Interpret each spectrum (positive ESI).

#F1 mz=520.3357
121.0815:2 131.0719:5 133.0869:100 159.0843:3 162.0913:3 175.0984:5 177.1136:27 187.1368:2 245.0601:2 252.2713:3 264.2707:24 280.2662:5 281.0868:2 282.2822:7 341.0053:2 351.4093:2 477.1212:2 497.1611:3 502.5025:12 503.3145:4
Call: Composition C22H50NO12+; not identified further. It comes off at 139 s.
Assigned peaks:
- 131.0719 C6H11O3+
- 133.0869 C6H13O3+
- 175.0984 C8H15O4+
- 177.1136 C8H17O4+
- 264.2707 C18H34N+
- 280.2662 C18H34NO+

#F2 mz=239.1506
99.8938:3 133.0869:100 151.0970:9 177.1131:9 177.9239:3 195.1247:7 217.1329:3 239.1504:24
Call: pentaethylene glycol, OCCOCCOCCOCCOCCO; C10H22O6, [M+H]+. No standard was run. Class: Organooxygen compounds. It comes off at 150 s.
Assigned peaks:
- 133.0869 C6H13O3+ from *CCOCCOCCO
- 151.0970 C6H15O4+ from *OCCOCCOCCO
- 177.1131 C8H17O4+ from *CCOCCOCCOCCO
- 195.1247 C8H19O5+
- 239.1504 precursor
Candidates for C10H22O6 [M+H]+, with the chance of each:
- 93% pentaethylene glycol, OCCOCCOCCOCCOCCO
- 7% not listed

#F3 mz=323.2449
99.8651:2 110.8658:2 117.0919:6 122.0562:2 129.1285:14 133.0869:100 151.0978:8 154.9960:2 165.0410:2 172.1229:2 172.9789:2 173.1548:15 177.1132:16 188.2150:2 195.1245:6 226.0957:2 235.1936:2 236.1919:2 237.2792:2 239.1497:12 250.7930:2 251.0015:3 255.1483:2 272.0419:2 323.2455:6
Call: Likely formula C16H34O6 ([M+H]+, ion C16H35O6+). Class: Organooxygen compounds. It comes off at 220 s.
Assigned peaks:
- 117.0919 C6H13O2+
- 129.1285 C8H17O+
- 133.0869 C6H13O3+
- 151.0978 C6H15O4+
- 173.1548 C10H21O2+
- 177.1132 C8H17O4+
- 195.1245 C8H19O5+
- 239.1497 C10H23O6+
- 323.2455 precursor
Candidates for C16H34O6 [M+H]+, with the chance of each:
- 30% 2-[2-[2-[2-(2-hexoxyethoxy)ethoxy]ethoxy]ethoxy]ethanol, CCCCCCOCCOCCOCCOCCOCCO
- 20% CCC(C)CCOCCOCCOCCOCCOCCO
- 6% CC(C)CCCOCCOCCOCCOCCOCCO
- 44% not listed

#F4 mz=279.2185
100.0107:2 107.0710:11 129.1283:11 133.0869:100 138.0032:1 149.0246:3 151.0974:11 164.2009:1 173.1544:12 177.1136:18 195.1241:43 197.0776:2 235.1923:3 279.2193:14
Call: Likely formula C14H30O5 ([M+H]+, ion C14H31O5+). Class: Organooxygen compounds. It comes off at 223 s.
Assigned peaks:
- 107.0710 C4H11O3+
- 129.1283 C8H17O+
- 133.0869 C6H13O3+
- 151.0974 C6H15O4+
- 173.1544 C10H21O2+
- 177.1136 C8H17O4+
- 195.1241 C8H19O5+
- 279.2193 precursor
Candidates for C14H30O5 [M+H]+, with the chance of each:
- 13% 2-[2-[2-(2-hexoxyethoxy)ethoxy]ethoxy]ethanol, CCCCCCOCCOCCOCCOCCO (in silico)
- 6% 2-[2-[2-[2-(3-methylpentoxy)ethoxy]ethoxy]ethoxy]ethanol, CCC(C)CCOCCOCCOCCOCCO
- 3% 2-[2-[2-[2-(4-methylpentoxy)ethoxy]ethoxy]ethoxy]ethanol, CC(C)CCCOCCOCCOCCOCCO
- 78% not listed

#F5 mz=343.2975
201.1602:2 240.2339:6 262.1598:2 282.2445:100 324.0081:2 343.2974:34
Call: Composition C19H39N2O3+; not identified further. It comes off at 249 s.
Assigned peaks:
- 240.2339 C15H30NO+
- 282.2445 C17H32NO2+
- 343.2974 precursor
Candidates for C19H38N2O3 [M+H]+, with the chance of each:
- 10% Lauramidopropyl betaine, CCCCCCCCCCCC(=O)NCCC[N+](C)(C)CC(=O)[O-]
- 90% not listed

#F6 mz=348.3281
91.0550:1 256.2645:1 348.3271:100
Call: Likely formula C23H42NO ([M]+, ion C23H42NO+). Class: Benzene and substituted derivatives. It comes off at 260 s.
Assigned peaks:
- 91.0550 C7H7+
- 256.2645 C16H34NO+
- 348.3271 precursor
Candidates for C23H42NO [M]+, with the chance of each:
- 16% CCCCCCCCCCCCC(O)C[N+](C)(C)Cc1ccccc1 (in silico)
- 84% not listed

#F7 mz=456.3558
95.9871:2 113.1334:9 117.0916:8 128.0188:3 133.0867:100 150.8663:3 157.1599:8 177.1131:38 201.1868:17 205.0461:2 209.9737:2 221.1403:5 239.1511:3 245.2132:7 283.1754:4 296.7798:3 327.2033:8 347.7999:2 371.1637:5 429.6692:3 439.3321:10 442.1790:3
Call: Likely formula C22H46O8 ([M+NH4]+, ion C22H50NO8+). It comes off at 276 s.
Assigned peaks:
- 113.1334 C8H17+
- 117.0916 C6H13O2+
- 133.0867 C6H13O3+
- 157.1599 C10H21O+
- 177.1131 C8H17O4+
- 201.1868 C12H25O2+
- 221.1403 C10H21O5+
- 245.2132 C14H29O3+
- 327.2033 C14H31O8+
Candidates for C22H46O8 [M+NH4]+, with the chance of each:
- 30% CCCCCCCCOCCOCCOCCOCCOCCOCCOCCO
- 4% CCCCC(CC)COCCOCCOCCOCCOCCOCCOCCO
- 66% not listed

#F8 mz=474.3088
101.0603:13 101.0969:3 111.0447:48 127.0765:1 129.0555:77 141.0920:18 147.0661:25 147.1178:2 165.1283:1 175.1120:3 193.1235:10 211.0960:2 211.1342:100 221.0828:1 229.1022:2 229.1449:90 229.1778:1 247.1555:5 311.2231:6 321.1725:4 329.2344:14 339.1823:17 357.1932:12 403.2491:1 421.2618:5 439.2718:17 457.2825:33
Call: Composition C24H44NO8+; not identified further. It comes off at 286 s.
Assigned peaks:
- 101.0603 C5H9O2+
- 111.0447 C6H7O2+
- 129.0555 C6H9O3+
- 141.0920 C8H13O2+
- 147.0661 C6H11O4+
- 193.1235 C12H17O2+
- 211.1342 C12H19O3+
- 229.1449 C12H21O4+
- 247.1555 C12H23O5+
- 311.2231 C18H31O4+
- 329.2344 C18H33O5+
- 357.1932 C18H29O7+
- 421.2618 C24H37O6+
- 439.2718 C24H39O7+
- 457.2825 C24H41O8+

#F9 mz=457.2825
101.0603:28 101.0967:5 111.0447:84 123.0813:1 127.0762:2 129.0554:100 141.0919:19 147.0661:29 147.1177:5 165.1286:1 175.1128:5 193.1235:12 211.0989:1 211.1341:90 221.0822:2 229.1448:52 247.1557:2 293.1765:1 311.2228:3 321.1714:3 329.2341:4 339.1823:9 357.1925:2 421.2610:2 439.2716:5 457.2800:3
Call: Ion formula probably C24H41O8+. It comes off at 295 s.
Assigned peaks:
- 101.0603 C5H9O2+
- 101.0967 C6H13O+
- 111.0447 C6H7O2+
- 129.0554 C6H9O3+
- 141.0919 C8H13O2+
- 147.0661 C6H11O4+
- 147.1177 C11H15+
- 175.1128 C12H15O+
- 193.1235 C12H17O2+
- 211.1341 C12H19O3+
- 229.1448 C12H21O4+
- 339.1823 C18H27O6+
- 439.2716 C24H39O7+
- 457.2800 precursor

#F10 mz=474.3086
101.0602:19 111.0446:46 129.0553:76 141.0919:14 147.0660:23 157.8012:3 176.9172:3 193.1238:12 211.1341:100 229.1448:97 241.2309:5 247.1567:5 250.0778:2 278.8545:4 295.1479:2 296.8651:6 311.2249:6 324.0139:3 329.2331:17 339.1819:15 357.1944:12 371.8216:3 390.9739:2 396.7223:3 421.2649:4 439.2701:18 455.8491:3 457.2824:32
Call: Composition C24H44NO8+; not identified further. It comes off at 303 s.
Assigned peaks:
- 101.0602 C5H9O2+
- 111.0446 C6H7O2+
- 129.0553 C6H9O3+
- 141.0919 C8H13O2+
- 147.0660 C6H11O4+
- 193.1238 C12H17O2+
- 211.1341 C12H19O3+
- 229.1448 C12H21O4+
- 457.2824 C24H41O8+

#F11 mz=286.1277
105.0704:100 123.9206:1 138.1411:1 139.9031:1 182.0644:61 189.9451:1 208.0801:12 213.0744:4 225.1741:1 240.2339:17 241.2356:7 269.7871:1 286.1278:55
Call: Likely formula C17H19NOS ([M+H]+, ion C17H20NOS+). Class: Benzene and substituted derivatives. It comes off at 323 s.
Assigned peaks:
- 105.0704 C8H9+
- 182.0644 C9H12NOS+
- 208.0801 C11H14NOS+
- 213.0744 C14H13S+
- 286.1278 precursor

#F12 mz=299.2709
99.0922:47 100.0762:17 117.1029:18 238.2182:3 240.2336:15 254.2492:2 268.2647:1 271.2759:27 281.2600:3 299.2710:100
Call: Likely formula C17H34N2O2 ([M+H]+, ion C17H35N2O2+). It comes off at 337 s.
Assigned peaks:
- 99.0922 C5H11N2+
- 100.0762 C5H10NO+
- 117.1029 C5H13N2O+
- 238.2182 C15H28NO+
- 240.2336 C15H30NO+
- 254.2492 C16H32NO+
- 271.2759 C16H35N2O+
- 281.2600 C17H33N2O+
- 299.2710 precursor
Candidates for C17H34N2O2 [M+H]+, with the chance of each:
- 8% CCCCCCCCCCCC(=O)NCCCN(C)C=O (in silico)
- 3% CCCCCCCCCCCC(=O)NCCCCNC=O (in silico)
- 89% not listed

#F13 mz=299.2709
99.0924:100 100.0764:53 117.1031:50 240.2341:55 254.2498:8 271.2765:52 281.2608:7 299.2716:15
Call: Likely formula C17H34N2O2 ([M+H]+, ion C17H35N2O2+). It comes off at 347 s.
Assigned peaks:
- 99.0924 C5H11N2+
- 100.0764 C5H10NO+
- 117.1031 C5H13N2O+
- 240.2341 C15H30NO+
- 254.2498 C16H32NO+
- 271.2765 C16H35N2O+
- 281.2608 C17H33N2O+
- 299.2716 precursor
Candidates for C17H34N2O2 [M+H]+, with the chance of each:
- 8% CCCCCCCCCCCC(=O)NCCCN(C)C=O (in silico)
- 3% CCCCCCCCCCCC(=O)NCCCCNC=O (in silico)
- 89% not listed

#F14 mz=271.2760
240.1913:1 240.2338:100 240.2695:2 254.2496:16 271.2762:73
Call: Likely formula C16H34N2O ([M+H]+, ion C16H35N2O+). It comes off at 349 s.
Assigned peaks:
- 240.2338 C15H30NO+
- 254.2496 C16H32NO+
- 271.2762 precursor
Candidates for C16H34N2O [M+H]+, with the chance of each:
- 8% N-[3-(methylamino)propyl]dodecanamide, CCCCCCCCCCCC(=O)NCCCNC
- 6% N-(3-aminopropyl)-N-methyldodecanamide, CCCCCCCCCCCC(=O)N(C)CCCN
- 86% not listed

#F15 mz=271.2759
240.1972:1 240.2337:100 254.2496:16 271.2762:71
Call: Likely formula C16H34N2O ([M+H]+, ion C16H35N2O+). It comes off at 358 s.
Assigned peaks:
- 240.2337 C15H30NO+
- 254.2496 C16H32NO+
- 271.2762 precursor
Candidates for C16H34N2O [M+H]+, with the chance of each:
- 8% N-[3-(methylamino)propyl]dodecanamide, CCCCCCCCCCCC(=O)NCCCNC
- 6% N-(3-aminopropyl)-N-methyldodecanamide, CCCCCCCCCCCC(=O)N(C)CCCN
- 86% not listed

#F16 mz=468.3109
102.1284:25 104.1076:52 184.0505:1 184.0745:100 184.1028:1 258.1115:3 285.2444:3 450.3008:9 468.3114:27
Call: Lipid: LPC 14:0 (C22H46NO7P, [M+H]+). It comes off at 380 s.
Assigned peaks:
- 102.1284 C6H16N+
- 104.1076 C5H14NO+
- 184.0745 C5H15NO4P+
- 450.3008 C22H45NO6P+
- 468.3114 precursor

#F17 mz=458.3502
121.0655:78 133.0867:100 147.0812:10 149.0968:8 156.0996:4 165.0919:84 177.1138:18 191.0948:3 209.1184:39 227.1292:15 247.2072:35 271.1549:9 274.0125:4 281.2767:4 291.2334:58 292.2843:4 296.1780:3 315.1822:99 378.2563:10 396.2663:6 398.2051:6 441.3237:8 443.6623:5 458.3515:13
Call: Likely formula C25H44O6 ([M+NH4]+, ion C25H48NO6+). Class: Benzene and substituted derivatives. It comes off at 419 s.
Assigned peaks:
- 121.0655 C8H9O+
- 147.0812 C10H11O+
- 149.0968 C10H13O+
- 165.0919 C10H13O2+
- 209.1184 C12H17O3+
- 227.1292 C12H19O4+
- 247.2072 C17H27O+
- 271.1549 C14H23O5+
- 315.1822 C16H27O6+
- 441.3237 C25H45O6+
- 458.3515 precursor
Candidates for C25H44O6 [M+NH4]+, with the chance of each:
- 43% CCCCCCC(C)(C)c1ccc(OCCOCCOCCOCCOCCO)cc1
- 11% CCCCCCCCCc1ccc(OCCOCCOCCOCCOCCO)cc1
- 4% CCCCCC(C)(CC)c1ccc(OCCOCCOCCOCCOCCO)cc1
- 4% CCC(C)CCC(CC)c1ccc(OCCOCCOCCOCCOCCO)cc1
- 38% not listed

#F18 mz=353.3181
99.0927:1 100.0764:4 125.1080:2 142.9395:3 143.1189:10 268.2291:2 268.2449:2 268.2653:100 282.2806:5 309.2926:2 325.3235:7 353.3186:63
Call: Composition C21H41N2O2+; not identified further. It comes off at 423 s.
Assigned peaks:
- 143.1189 C7H15N2O+
- 268.2653 C17H34NO+
- 282.2806 C18H36NO+
- 325.3235 C20H41N2O+
- 353.3186 precursor

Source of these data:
Sample origin: Homo sapiens
Instrument: LTQ Orbitrap Velos
Time: 48 h
Treatment: GFP plasmid
Strain: HEK293T
Material: cells
Project: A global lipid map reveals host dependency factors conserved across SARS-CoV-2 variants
